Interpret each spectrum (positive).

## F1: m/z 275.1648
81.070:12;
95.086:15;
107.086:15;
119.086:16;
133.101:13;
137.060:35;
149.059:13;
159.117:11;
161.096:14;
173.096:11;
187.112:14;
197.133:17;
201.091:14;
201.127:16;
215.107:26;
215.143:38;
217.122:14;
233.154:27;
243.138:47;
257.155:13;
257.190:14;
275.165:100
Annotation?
Fragment formulas: 243.138 C16H19O2+, 233.154 C15H21O2+, 215.143 C15H19O+, 137.060 C8H9O2+. The ion is C17H23O3+. (p = 0.99). Observed at 531 s.

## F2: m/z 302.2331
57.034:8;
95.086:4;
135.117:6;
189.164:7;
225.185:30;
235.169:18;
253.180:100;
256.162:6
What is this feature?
Fragments: 253.180 C15H25O3+, 235.169 C15H23O2+, 225.185 C14H25O2+, 57.034 C3H5O+. The ion is C16H32NO4+. (p = 1.00). Observed at 530 s.

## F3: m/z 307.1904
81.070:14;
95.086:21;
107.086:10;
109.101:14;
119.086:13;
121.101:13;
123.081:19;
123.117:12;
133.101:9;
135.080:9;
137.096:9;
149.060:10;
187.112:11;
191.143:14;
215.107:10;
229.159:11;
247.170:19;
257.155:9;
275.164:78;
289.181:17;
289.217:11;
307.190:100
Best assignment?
Peaks explained: 289.181 C18H25O3+, 275.164 C17H23O3+, 247.170 C16H23O2+, 95.086 C7H11+. The ion is C18H27O4+. (p = 1.00). Observed at 530 s.

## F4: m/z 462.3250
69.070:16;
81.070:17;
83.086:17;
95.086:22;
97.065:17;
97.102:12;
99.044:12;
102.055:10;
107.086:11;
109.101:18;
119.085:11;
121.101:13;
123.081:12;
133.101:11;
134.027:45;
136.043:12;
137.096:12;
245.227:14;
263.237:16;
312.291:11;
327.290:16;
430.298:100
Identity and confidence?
Fragments: 430.298 C23H44NO4S+, 134.027 C4H8NO2S+, 109.101 C8H13+, 95.086 C7H11+. Likely formula C24H47NO5S ([M+H]+, ion C24H48NO5S+). Class: Carboxylic acids and derivatives. (p = 0.96). Observed at 525 s.

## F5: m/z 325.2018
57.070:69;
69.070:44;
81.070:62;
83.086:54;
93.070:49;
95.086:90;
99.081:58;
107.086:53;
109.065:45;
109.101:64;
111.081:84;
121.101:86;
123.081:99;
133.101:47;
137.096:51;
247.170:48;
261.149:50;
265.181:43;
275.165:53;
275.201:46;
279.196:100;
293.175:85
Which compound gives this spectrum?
Fragment formulas: 279.196 C17H27O3+, 121.101 C9H13+, 95.086 C7H11+. The ion is C18H29O5+. (p = 0.97). Observed at 526 s.

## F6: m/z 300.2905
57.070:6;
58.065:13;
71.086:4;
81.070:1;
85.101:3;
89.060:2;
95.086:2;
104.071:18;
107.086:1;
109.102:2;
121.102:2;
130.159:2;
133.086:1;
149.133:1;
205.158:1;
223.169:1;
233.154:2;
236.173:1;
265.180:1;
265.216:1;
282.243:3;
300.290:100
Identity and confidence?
Main product ions: 104.071 C4H10NO2+, 58.065 C3H8N+, 57.070 C4H9+. The ion is C18H38NO2+. (p = 1.00). Observed at 527 s.

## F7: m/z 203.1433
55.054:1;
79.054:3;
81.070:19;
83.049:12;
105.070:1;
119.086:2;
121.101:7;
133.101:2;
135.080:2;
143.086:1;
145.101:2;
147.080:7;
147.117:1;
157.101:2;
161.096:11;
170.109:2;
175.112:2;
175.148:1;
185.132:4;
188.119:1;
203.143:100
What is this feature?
The ion is C14H19O+. (p = 1.00). Observed at 532 s.

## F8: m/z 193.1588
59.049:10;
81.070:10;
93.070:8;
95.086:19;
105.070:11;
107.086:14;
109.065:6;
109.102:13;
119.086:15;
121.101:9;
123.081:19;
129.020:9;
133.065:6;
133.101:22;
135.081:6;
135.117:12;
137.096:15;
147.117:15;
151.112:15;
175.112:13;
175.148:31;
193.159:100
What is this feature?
Fragments: 175.148 C13H19+, 151.112 C10H15O+, 133.101 C10H13+, 95.086 C7H11+. The ion is C13H21O+. (p = 1.00). Observed at 526 s.

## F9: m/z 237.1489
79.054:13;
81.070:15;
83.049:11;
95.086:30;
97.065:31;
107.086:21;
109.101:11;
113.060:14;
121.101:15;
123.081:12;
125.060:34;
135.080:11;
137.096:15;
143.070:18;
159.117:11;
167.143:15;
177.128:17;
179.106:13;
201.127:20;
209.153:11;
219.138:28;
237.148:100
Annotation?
Peaks explained: 219.138 C14H19O2+, 201.127 C14H17O+, 125.060 C7H9O2+, 107.086 C8H11+, 97.065 C6H9O+, 95.086 C7H11+. The ion is C14H21O3+. May be an in-source fragment. (p = 1.00). Observed at 531 s.

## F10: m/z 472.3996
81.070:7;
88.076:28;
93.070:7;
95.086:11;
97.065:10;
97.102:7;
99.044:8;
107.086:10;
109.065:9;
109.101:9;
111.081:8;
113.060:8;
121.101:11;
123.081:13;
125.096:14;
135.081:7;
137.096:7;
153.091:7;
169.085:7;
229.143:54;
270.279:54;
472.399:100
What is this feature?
Fragments: 270.279 C17H36NO+, 229.143 C12H21O4+. The ion is C27H54NO5+. (p = 0.99). Observed at 532 s.

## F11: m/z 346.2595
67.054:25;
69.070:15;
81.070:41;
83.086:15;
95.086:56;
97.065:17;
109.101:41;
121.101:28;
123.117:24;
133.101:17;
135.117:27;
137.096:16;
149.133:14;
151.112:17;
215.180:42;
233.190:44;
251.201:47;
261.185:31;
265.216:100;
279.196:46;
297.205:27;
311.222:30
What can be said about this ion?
Main product ions: 265.216 C17H29O2+, 251.201 C16H27O2+, 95.086 C7H11+. The ion is C18H36NO5+. (p = 1.00). Observed at 527 s.

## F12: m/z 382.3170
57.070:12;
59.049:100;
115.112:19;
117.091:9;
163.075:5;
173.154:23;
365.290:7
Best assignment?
Likely formula C19H40O6 ([M+NH4]+, ion C19H44NO6+). Class: Organooxygen compounds. (p = 0.97). Observed at 528 s.
Possible structures for C19H40O6 [M+NH4]+ (probability): 5,8,11,14-tetramethyl-4,7,10,13,16-pentaoxaicosan-2-ol, CCCCOCC(C)OCC(C)OCC(C)OCC(C)OCC(C)O 21%; CCCCOC(C)COC(C)COC(C)COC(C)COC(C)CO 10%; CC(C)COC(C)COC(C)COC(C)COC(C)COC(C)CO 6%; other 63%

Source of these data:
Listed for the study as a whole: environmental samples, Synechococcus
MS platform: Q Exactive
Method: positive mode, Q Exactive, MS2 DDA
Material: marine DOM extract with 15 ug/mL algae extract added
Project: DOM LCMS Interlab Ring Trial - Lab 2
